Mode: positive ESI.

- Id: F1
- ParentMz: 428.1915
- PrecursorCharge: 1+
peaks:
83.050 | 31 C5H7O+
101.060 | 54 C5H9O2+
269.117 | 29 C17H17O3+
287.128 | 32
301.107 | 33
301.144 | 34 C18H21O4+
315.123 | 35 C18H19O5+
319.118 | 30 C17H19O6+
329.139 | 48 C19H21O5+ (loss of CH9NO4)
333.097 | 32
333.134 | 29 C18H21O6+ (loss of C2H9NO3)
347.112 | 48
347.149 | 60 C19H23O6+ (loss of CH7NO3)
357.134 | 40 C20H21O6+ (loss of H9NO3)
365.123 | 45
365.160 | 30 C19H25O7+ (loss of CH5NO2)
375.106 | 43
375.144 | 82 C20H23O7+ (loss of 2 H2O + NH3)
393.117 | 76
393.155 | 100 C20H25O8+ (loss of H2O + NH3)
411.128 | 43
411.177 | 36
END
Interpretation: Ion C20H30NO9+, likely [M+NH4]+ of C20H26O9; structure open. (p = 0.98). Observed at 4.3 min.

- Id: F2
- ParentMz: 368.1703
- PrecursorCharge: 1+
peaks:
227.107 | 23 C15H15O2+
241.123 | 23 C16H17O2+
245.117 | 22
259.133 | 22 C16H19O3+
269.118 | 20 C17H17O3+ (loss of CH9NO4)
287.128 | 62 C17H19O4+ (loss of CH7NO3)
290.105 | 19
304.121 | 17
305.139 | 45 C17H21O5+ (loss of CH5NO2)
308.114 | 17 C15H18NO6+ (loss of C3H8O)
315.123 | 45 C18H19O5+ (loss of 2 H2O + NH3)
315.160 | 19
333.097 | 20
333.134 | 100 C18H21O6+ (loss of H2O + NH3)
333.171 | 24
336.109 | 21
336.145 | 27 C17H22NO6+ (loss of CH4O)
350.124 | 27
350.162 | 36 C18H24NO6+ (loss of H2O)
351.107 | 20
351.146 | 93 C18H23O7+ (loss of NH3)
368.171 | 61 C18H26NO7+ (precursor)
END
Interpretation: Composition C18H26NO7+; not identified further. (p = 1.00). Observed at 4.8 min.

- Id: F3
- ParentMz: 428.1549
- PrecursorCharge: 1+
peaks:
99.045 | 46 C5H7O2+
101.060 | 100 C5H9O2+
129.091 | 28 C7H13O2+
287.092 | 27 C16H15O5+
287.128 | 29 C17H19O4+
301.107 | 30 C17H17O5+
301.144 | 28 C18H21O4+
315.123 | 32 C18H19O5+
319.118 | 31 C17H19O6+
329.102 | 33
329.139 | 53
347.112 | 52
347.150 | 54
357.134 | 34
365.124 | 46 C18H21O8+ (loss of CH5NO2)
365.161 | 28
375.106 | 41
375.144 | 77
393.117 | 83
393.156 | 87
411.129 | 43
411.178 | 34
END
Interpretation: Ion C19H26NO10+, likely [M+NH4]+ of C19H22O10; structure open. (p = 0.96). Observed at 4.3 min.

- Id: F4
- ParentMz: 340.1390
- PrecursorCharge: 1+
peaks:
88.040 | 24 C3H6NO2+
162.091 | 23 C10H12NO+
203.107 | 19 C13H15O2+
206.081 | 31 C11H12NO3+
208.119 | 69 C8H18NO5+
248.092 | 75 C13H14NO4+ (loss of C3H8O3)
250.130 | 51
262.108 | 24 C14H16NO4+ (loss of C2H6O3)
266.102 | 100 C13H16NO5+ (loss of C3H6O2)
276.124 | 23 C15H18NO4+ (loss of CH2O2 + H2O)
280.117 | 16
280.143 | 22
290.103 | 23 C15H16NO5+ (loss of CH6O2)
294.135 | 20 C15H20NO5+ (loss of CH2O2)
294.171 | 24
305.102 | 27 C16H17O6+ (loss of H2O + NH3)
305.139 | 28
308.113 | 33 C15H18NO6+ (loss of CH4O)
322.129 | 38 C16H20NO6+ (loss of H2O)
322.166 | 25
323.114 | 26 C16H19O7+ (loss of NH3)
323.152 | 43
END
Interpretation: Ion C16H22NO7+, likely [M+H]+ of C16H21NO7; structure open. (p = 0.71). Observed at 4.2 min.

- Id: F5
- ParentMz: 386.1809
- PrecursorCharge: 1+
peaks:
117.055 | 34 C5H9O3+
231.101 | 23
245.117 | 30 C15H17O3+
259.097 | 26 C15H15O4+
259.134 | 26 C16H19O3+
273.112 | 26 C16H17O4+
277.108 | 23 C15H17O5+
287.092 | 24 C16H15O5+ (loss of C2H13NO3)
287.128 | 46 C17H19O4+ (loss of CH9NO4)
291.087 | 24 C15H15O6+ (loss of C3H13NO2)
291.123 | 26 C16H19O5+ (loss of C2H9NO3)
305.102 | 52 C16H17O6+ (loss of C2H11NO2)
305.139 | 54 C17H21O5+ (loss of CH7NO3)
315.123 | 30 C18H19O5+ (loss of H9NO3)
323.113 | 51 C16H19O7+ (loss of C2H9NO)
323.149 | 27 C17H23O6+ (loss of CH5NO2)
333.097 | 36
333.134 | 70 C18H21O6+ (loss of 2 H2O + NH3)
351.107 | 74
351.145 | 100 C18H23O7+ (loss of H2O + NH3)
369.118 | 48
369.155 | 50 C18H25O8+ (loss of NH3)
END
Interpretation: Ion C18H28NO8+, likely [M+NH4]+ of C18H24O8; structure open. (p = 0.97). Observed at 4.1 min.

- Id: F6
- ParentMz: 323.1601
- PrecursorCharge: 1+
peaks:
84.045 | 18 C4H6NO+
120.081 | 100 C8H10N+
121.065 | 8 C8H9O+
131.049 | 4 C9H7O+
144.066 | 7 C6H10NO3+
163.075 | 6 C10H11O2+
173.096 | 3
180.102 | 61 C10H14NO2+
186.091 | 5 C12H12NO+
189.091 | 3
203.106 | 3
217.085 | 3
231.099 | 3
245.119 | 3
246.113 | 6 C14H16NO3+ (loss of C2H7NO2)
259.133 | 4
277.108 | 3
291.133 | 7
305.105 | 3
305.143 | 7
306.134 | 9 C16H20NO5+ (loss of NH3)
323.159 | 15 C16H23N2O5+ (precursor)
END
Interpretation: Composition C16H23N2O5+; not identified further. Likely class: Carboxylic acids and derivatives. (p = 1.00). Observed at 4.6 min.

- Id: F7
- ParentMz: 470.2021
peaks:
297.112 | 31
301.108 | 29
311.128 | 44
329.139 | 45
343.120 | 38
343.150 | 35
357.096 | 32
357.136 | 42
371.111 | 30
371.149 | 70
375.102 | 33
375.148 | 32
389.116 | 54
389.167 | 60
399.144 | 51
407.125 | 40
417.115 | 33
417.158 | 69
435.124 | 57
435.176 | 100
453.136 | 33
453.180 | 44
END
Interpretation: No confident match or formula. Observed at 4.5 min.

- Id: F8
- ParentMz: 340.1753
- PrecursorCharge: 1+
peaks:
88.040 | 40
95.086 | 23 C7H11+
203.107 | 17 C13H15O2+
234.113 | 21 C13H16NO3+
248.128 | 19 C14H18NO3+ (loss of C3H8O3)
259.134 | 25 C16H19O3+ (loss of CH7NO3)
262.109 | 31 C14H16NO4+ (loss of C3H10O2)
277.108 | 19 C15H17O5+ (loss of C2H9NO)
277.144 | 20 C16H21O4+ (loss of CH5NO2)
280.119 | 25 C14H18NO5+ (loss of C3H8O)
280.155 | 45 C15H22NO4+ (loss of C2H4O2)
287.128 | 21 C17H19O4+ (loss of 2 H2O + NH3)
290.103 | 25
294.136 | 18
305.103 | 26
305.139 | 44 C17H21O5+ (loss of H2O + NH3)
308.114 | 40
322.130 | 47
322.167 | 22 C17H24NO5+ (loss of H2O)
323.113 | 32
323.151 | 50 C17H23O6+ (loss of NH3)
340.177 | 100 C17H26NO6+ (precursor)
END
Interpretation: Composition C17H26NO6+; not identified further. (p = 1.00). Observed at 4.7 min.

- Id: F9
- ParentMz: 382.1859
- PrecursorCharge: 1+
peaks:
105.070 | 22 C8H9+
241.122 | 25 C16H17O2+
255.138 | 32
273.113 | 28 C16H17O4+
283.133 | 38 C18H19O3+ (loss of CH9NO4)
287.128 | 26 C17H19O4+ (loss of C2H9NO3)
301.107 | 40 C17H17O5+ (loss of C2H11NO2)
301.143 | 57
304.119 | 34 C16H18NO5+ (loss of C3H10O2)
319.118 | 41 C17H19O6+ (loss of C2H9NO)
319.155 | 43 C18H23O5+ (loss of CH5NO2)
322.130 | 31 C16H20NO6+ (loss of C3H8O)
329.102 | 27
329.139 | 59 C19H21O5+ (loss of 2 H2O + NH3)
347.112 | 73
347.150 | 100 C19H23O6+ (loss of H2O + NH3)
350.121 | 39
364.140 | 54
364.177 | 34 C19H26NO6+ (loss of H2O)
365.123 | 64
365.161 | 88 C19H25O7+ (loss of NH3)
382.184 | 46 C19H28NO7+ (precursor)
END
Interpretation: Composition C19H28NO7+; not identified further. (p = 1.00). Observed at 4.6 min.

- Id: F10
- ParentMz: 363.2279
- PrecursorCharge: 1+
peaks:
95.086 | 6 C7H11+
105.070 | 20 C8H9+
109.102 | 6 C8H13+
118.050 | 6 C4H8NO3+
119.086 | 10 C9H11+
121.065 | 3 C8H9O+
131.086 | 3 C10H11+
135.081 | 3 C9H11O+
145.101 | 5 C11H13+
169.101 | 5 C13H13+
211.148 | 3 C16H19+
229.158 | 6
245.153 | 4
246.185 | 3
285.117 | 3
299.130 | 4
303.131 | 4
317.142 | 4
319.202 | 31 C18H27N2O3+ (loss of C2H4O)
331.129 | 7
345.142 | 10
363.229 | 100 C20H31N2O4+ (precursor)
END
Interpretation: Composition C20H31N2O4+; not identified further. (p = 0.92). Observed at 4.1 min.

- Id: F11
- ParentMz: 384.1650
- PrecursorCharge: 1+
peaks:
215.107 | 25 C14H15O2+
229.122 | 16 C15H17O2+
243.101 | 19
257.117 | 23 C16H17O3+
259.133 | 14 C16H19O3+
261.113 | 17 C15H17O4+
271.097 | 15 C16H15O4+
275.128 | 27 C16H19O4+
285.112 | 31 C17H17O4+ (loss of CH9NO4)
289.108 | 24 C16H17O5+ (loss of C2H9NO3)
303.123 | 53 C17H19O5+ (loss of CH7NO3)
303.159 | 18
313.107 | 14
321.134 | 47 C17H21O6+ (loss of CH5NO2)
331.118 | 49
331.154 | 28
349.129 | 100 C18H21O7+ (loss of H2O + NH3)
349.166 | 28
366.156 | 20 C18H24NO7+ (loss of H2O)
367.140 | 75 C18H23O8+ (loss of NH3)
367.177 | 15
384.168 | 38 C18H26NO8+ (precursor)
END
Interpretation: Ion C18H26NO8+, likely [M+NH4]+ of C18H22O8; structure open. (p = 0.98). Observed at 4.3 min.

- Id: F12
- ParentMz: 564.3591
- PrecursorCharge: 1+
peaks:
87.045 | 11 C4H7O2+
89.060 | 100 C4H9O2+ from *CCOCCO
95.050 | 1
99.045 | 1
105.070 | 1
107.071 | 1
109.065 | 1
111.044 | 1
117.091 | 2 C6H13O2+
131.070 | 4 C6H11O3+
133.086 | 65 C6H13O3+ from *CCOCCOCCO
141.055 | 1
153.054 | 1
169.086 | 1
175.097 | 2 C8H15O4+
177.112 | 17 C8H17O4+ from *CCOCCOCCOCCO
221.139 | 3 C10H21O5+ from *CCOCCOCCOCCOCCO
283.174 | 1
547.333 | 6 C24H51O13+ (loss of NH3)
END
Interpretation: [M+NH4]+ of dodecaethylene glycol (C24H50O13); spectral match. OCCOCCOCCOCCOCCOCCOCCOCCOCCOCCOCCOCCO. Observed at 4.4 min.

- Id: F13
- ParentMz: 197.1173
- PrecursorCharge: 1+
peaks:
81.071 | 4 C6H9+
91.055 | 7 C7H7+
93.070 | 13 C7H9+
95.050 | 5 C6H7O+
95.086 | 3 C7H11+
105.070 | 9 C8H9+ (loss of C3H8O3)
107.086 | 44 C8H11+ (loss of C3H6O3)
109.065 | 6 C7H9O+ (loss of C4H8O2)
109.102 | 6 C8H13+ (loss of C3H4O3)
119.086 | 5 C9H11+ (loss of C2H6O3)
121.065 | 5 C8H9O+ (loss of C3H8O2)
123.045 | 3 C7H7O2+ (loss of C4H10O)
123.081 | 3 C8H11O+ (loss of C3H6O2)
133.101 | 45 C10H13+ (loss of CH2O2 + H2O)
135.117 | 55 C10H15+ (loss of CH2O3)
137.060 | 9 C8H9O2+ (loss of C3H8O)
137.096 | 7 C9H13O+ (loss of C2H4O2)
151.076 | 4 C9H11O2+ (loss of C2H6O)
151.112 | 7 C10H15O+ (loss of CH2O2)
161.096 | 33 C11H13O+ (loss of 2 H2O)
179.107 | 100 C11H15O2+ (loss of H2O)
197.117 | 73 C11H17O3+ (precursor)
END
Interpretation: Level 2: Loliolide | C11H16O3 | [M+H]+ | CC1(C)CC(O)CC2(C)OC(=O)C=C12. Class: Organoheterocyclic compounds / Benzofurans. Observed at 4.6 min.

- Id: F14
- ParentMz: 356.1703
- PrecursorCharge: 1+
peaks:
117.055 | 27 C5H9O3+
173.096 | 18 C12H13O+
208.120 | 18 C8H18NO5+
215.107 | 27 C14H15O2+
229.123 | 24 C15H17O2+
231.138 | 18 C15H19O2+
233.117 | 21
243.102 | 19 C15H15O3+
247.096 | 19
257.118 | 28 C16H17O3+ (loss of CH9NO4)
261.113 | 28 C15H17O4+ (loss of C2H9NO3)
270.207 | 21
275.128 | 58 C16H19O4+ (loss of CH7NO3)
278.104 | 20 C14H16NO5+ (loss of C3H10O2)
293.102 | 20 C15H17O6+ (loss of C2H9NO)
293.139 | 46 C16H21O5+ (loss of CH5NO2)
303.123 | 57 C17H19O5+ (loss of 2 H2O + NH3)
321.097 | 36
321.134 | 100 C17H21O6+ (loss of H2O + NH3)
338.125 | 23
339.107 | 27
339.145 | 84 C17H23O7+ (loss of NH3)
END
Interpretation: Ion C17H26NO7+, likely [M+NH4]+ of C17H22O7; structure open. (p = 0.96). Observed at 4.6 min.

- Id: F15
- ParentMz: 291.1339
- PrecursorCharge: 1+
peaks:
122.060 | 3
124.076 | 41 C7H10NO+
136.076 | 5 C8H10NO+
157.101 | 3
185.096 | 3
199.111 | 3
200.108 | 5 C13H14NO+ (loss of C2H5NO3)
202.123 | 3 C13H16NO+ (loss of C2H3NO3)
215.118 | 9 C13H15N2O+ (loss of C2H4O3)
217.099 | 7
228.102 | 5 C14H14NO2+ (loss of CH5NO2)
230.121 | 4
231.113 | 3
245.129 | 85 C14H17N2O2+ (loss of CH2O2)
246.113 | 10 C14H16NO3+ (loss of CH3NO)
247.144 | 6 C14H19N2O2+ (loss of CO2)
259.108 | 6 C14H15N2O3+ (loss of CH4O)
259.144 | 4
273.124 | 24 C15H17N2O3+ (loss of H2O)
273.155 | 3
274.107 | 12
291.134 | 100 C15H19N2O4+ (precursor)
END
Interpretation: Composition C15H19N2O4+; not identified further. (p = 1.00). Observed at 4.0 min.

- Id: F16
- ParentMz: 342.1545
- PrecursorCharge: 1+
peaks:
158.073 | 100 C11H10O+•
159.081 | 88 C11H11O+
173.096 | 17 C12H13O+
201.091 | 17 C13H13O2+
204.079 | 36 C12H12O3+•
215.108 | 18 C14H15O2+
217.123 | 17 C14H17O2+
219.102 | 20 C13H15O3+
233.117 | 27 C14H17O3+
243.102 | 20 C15H15O3+ (loss of CH9NO4)
247.096 | 36 C14H15O4+ (loss of C2H9NO3)
261.113 | 46 C15H17O4+ (loss of CH7NO3)
265.106 | 19
279.122 | 47
282.996 | 67
289.108 | 36 C16H17O5+ (loss of 2 H2O + NH3)
289.144 | 19
307.118 | 81 C16H19O6+ (loss of H2O + NH3)
307.154 | 24
310.129 | 20 C15H20NO6+ (loss of CH4O)
324.145 | 24 C16H22NO6+ (loss of H2O)
325.129 | 74 C16H21O7+ (loss of NH3)
END
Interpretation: Composition C16H24NO7+; not identified further. (p = 1.00). Observed at 4.4 min.

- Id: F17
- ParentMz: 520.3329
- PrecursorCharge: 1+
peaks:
83.050 | 3
87.045 | 9 C4H7O2+
89.060 | 100 C4H9O2+
95.050 | 3
109.065 | 3
111.045 | 2
123.081 | 2
125.060 | 2
131.070 | 3 C6H11O3+
133.086 | 71 C6H13O3+
141.055 | 2
153.055 | 3
159.080 | 3
161.060 | 2
161.097 | 3
175.076 | 2
177.112 | 16 C8H17O4+
221.139 | 4 C10H21O5+
283.176 | 3
449.142 | 2
502.184 | 4
503.306 | 11
END
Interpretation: C22H46O12, [M+NH4]+: undecaethylene glycol or an isomer (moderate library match). OCCOCCOCCOCCOCCOCCOCCOCCOCCOCCOCCO. Observed at 4.3 min.

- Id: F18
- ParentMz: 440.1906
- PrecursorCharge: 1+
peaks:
239.108 | 25 C16H15O2+
253.123 | 26
271.132 | 22
299.129 | 32 C18H19O4+
313.108 | 27 C18H17O5+
313.144 | 34 C19H21O4+
327.123 | 26 C19H19O5+
341.139 | 49 C20H21O5+ (loss of CH9NO4)
345.101 | 23
345.133 | 31
359.112 | 40
359.150 | 55 C20H23O6+ (loss of CH7NO3)
369.134 | 24 C21H21O6+ (loss of H9NO3)
377.123 | 36
377.161 | 42 C20H25O7+ (loss of CH5NO2)
387.145 | 74 C21H23O7+ (loss of 2 H2O + NH3)
391.149 | 25
405.117 | 49
405.156 | 100 C21H25O8+ (loss of H2O + NH3)
423.124 | 22
423.173 | 70
440.192 | 46 C21H30NO9+ (precursor)
END
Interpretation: Ion C21H30NO9+, likely [M+NH4]+ of C21H26O9; structure open. (p = 0.93). Observed at 4.5 min.

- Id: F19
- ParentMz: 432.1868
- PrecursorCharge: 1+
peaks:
231.101 | 39
259.097 | 42
273.112 | 46 C16H17O4+
277.107 | 41
287.092 | 35 C16H15O5+
287.128 | 38 C17H19O4+
291.123 | 57 C16H19O5+
301.107 | 46 C17H17O5+
305.102 | 39 C16H17O6+
305.138 | 36 C17H21O5+
319.118 | 79 C17H19O6+
333.133 | 62 C18H21O6+ (loss of CH9NO4)
337.128 | 75
347.113 | 44 C18H19O7+ (loss of CH11NO3)
351.106 | 36
351.144 | 74 C18H23O7+ (loss of CH7NO3)
361.127 | 35
365.124 | 66 C18H21O8+ (loss of CH9NO2)
369.158 | 40
379.139 | 99
383.136 | 39 C18H23O9+ (loss of CH7NO)
397.150 | 100 C19H25O9+ (loss of H2O + NH3)
END
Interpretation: Composition C19H30NO10+; not identified further. (p = 0.95). Observed at 4.8 min.

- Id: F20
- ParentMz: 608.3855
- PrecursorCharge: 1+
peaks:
87.045 | 13 C4H7O2+
89.060 | 100 C4H9O2+
95.049 | 1
107.071 | 1
109.065 | 1
117.091 | 1 C6H13O2+
131.070 | 3
133.086 | 64 C6H13O3+
159.081 | 1
175.097 | 3
177.112 | 15 C8H17O4+
191.071 | 1
221.139 | 3 C10H21O5+
283.176 | 1
573.203 | 1
591.361 | 4
END
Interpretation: [M+NH4]+ of C26H54O14. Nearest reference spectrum HO-PEG13-OH, OCCOCCOCCOCCOCCOCCOCCOCCOCCOCCOCCOCCOCCO; the fit is partial, so an isomer is as likely. Observed at 4.5 min.

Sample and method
Source given for the study: environmental samples
Mass spectrometer: Q Exactive
Preparation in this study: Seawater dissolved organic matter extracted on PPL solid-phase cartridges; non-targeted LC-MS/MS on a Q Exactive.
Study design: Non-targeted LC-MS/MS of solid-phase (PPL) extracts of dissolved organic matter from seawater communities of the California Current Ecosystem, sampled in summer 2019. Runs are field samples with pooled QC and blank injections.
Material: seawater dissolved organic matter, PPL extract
Extract: PPL solid-phase extraction
Setting: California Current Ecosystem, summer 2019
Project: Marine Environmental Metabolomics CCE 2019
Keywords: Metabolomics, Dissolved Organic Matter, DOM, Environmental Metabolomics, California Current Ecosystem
